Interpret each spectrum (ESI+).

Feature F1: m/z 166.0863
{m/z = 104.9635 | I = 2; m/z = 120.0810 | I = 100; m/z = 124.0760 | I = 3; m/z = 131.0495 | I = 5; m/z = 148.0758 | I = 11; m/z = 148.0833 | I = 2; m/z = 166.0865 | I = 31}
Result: Phenylalanine, NC(Cc1ccccc1)C(=O)O; C9H11NO2, [M+H]+. No standard was run. Observed at 6.3 min.
Ranked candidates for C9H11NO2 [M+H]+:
- Phenylalanine, NC(Cc1ccccc1)C(=O)O (91%)
- not listed (9%)

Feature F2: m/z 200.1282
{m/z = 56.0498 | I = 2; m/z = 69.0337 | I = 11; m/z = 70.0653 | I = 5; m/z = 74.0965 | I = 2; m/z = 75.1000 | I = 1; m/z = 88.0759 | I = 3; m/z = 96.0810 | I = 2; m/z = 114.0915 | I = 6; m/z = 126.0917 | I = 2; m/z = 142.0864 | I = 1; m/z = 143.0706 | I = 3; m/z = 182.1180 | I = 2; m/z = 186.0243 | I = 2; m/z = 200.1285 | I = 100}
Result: Peaks explained: 143.0706 C7H11O3+, 114.0915 C6H12NO+, 88.0759 C4H10NO+, 74.0965 C4H12N+, 70.0653 C4H8N+, 69.0337 C4H5O+. Composition C10H18NO3+; not identified further. Observed at 8.1 min.

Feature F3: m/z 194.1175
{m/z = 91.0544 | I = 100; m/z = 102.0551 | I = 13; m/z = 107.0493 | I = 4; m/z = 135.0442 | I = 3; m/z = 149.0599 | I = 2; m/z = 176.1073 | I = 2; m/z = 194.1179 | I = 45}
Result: Composition C11H16NO2+; not identified further. Observed at 7.0 min.

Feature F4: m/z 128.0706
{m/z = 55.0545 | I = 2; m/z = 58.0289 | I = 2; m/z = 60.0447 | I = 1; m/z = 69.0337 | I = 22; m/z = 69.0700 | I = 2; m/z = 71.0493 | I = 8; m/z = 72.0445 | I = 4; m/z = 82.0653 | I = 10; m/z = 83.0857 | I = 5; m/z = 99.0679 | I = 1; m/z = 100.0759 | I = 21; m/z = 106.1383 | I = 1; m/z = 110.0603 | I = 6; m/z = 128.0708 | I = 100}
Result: Ion C6H10NO2+, likely [M+H]+ of C6H9NO2; structure open. Observed at 6.8 min.

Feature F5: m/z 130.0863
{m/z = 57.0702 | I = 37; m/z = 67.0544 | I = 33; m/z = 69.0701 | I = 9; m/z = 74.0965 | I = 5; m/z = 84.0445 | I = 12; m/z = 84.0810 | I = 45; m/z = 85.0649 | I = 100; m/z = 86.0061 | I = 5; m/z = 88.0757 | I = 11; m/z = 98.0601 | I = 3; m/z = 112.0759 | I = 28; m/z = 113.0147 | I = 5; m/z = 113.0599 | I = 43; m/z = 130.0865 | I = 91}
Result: Ion C6H12NO2+, likely [M+H]+ of C6H11NO2; structure open. Observed at 7.6 min.

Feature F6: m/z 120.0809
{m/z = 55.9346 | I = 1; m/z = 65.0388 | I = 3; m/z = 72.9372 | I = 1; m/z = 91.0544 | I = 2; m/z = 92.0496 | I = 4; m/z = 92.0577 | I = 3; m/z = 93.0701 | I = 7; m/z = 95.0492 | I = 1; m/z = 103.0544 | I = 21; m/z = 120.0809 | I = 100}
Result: Composition C8H10N+; not identified further. Possibly formed in the source. Observed at 6.3 min.

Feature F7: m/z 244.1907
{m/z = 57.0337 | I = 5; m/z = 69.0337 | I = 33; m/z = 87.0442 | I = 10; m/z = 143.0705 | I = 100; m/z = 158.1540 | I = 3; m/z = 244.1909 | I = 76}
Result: Ion C13H26NO3+, likely [M]+ of C13H26NO3; structure open. Observed at 7.9 min.
Ranked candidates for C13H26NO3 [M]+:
- C=C(C)C(=O)OCC(O)C[N+](CC)(CC)CC (12%)
- not listed (88%)

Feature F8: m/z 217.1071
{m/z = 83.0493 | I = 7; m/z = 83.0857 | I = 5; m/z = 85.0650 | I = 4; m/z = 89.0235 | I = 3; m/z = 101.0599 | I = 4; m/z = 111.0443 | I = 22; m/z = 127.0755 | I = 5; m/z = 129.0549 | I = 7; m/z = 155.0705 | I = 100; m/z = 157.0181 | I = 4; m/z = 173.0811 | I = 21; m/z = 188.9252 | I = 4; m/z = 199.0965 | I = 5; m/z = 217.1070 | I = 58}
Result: Composition C10H17O5+; not identified further. Observed at 7.2 min.

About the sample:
Mass spectrometer: Q Exactive HF
Method: LC-HRMS Q Exactive HF, positive mode
Extract: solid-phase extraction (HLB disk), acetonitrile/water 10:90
Material: river surface water
Setting: river, Luxembourg monitoring
Data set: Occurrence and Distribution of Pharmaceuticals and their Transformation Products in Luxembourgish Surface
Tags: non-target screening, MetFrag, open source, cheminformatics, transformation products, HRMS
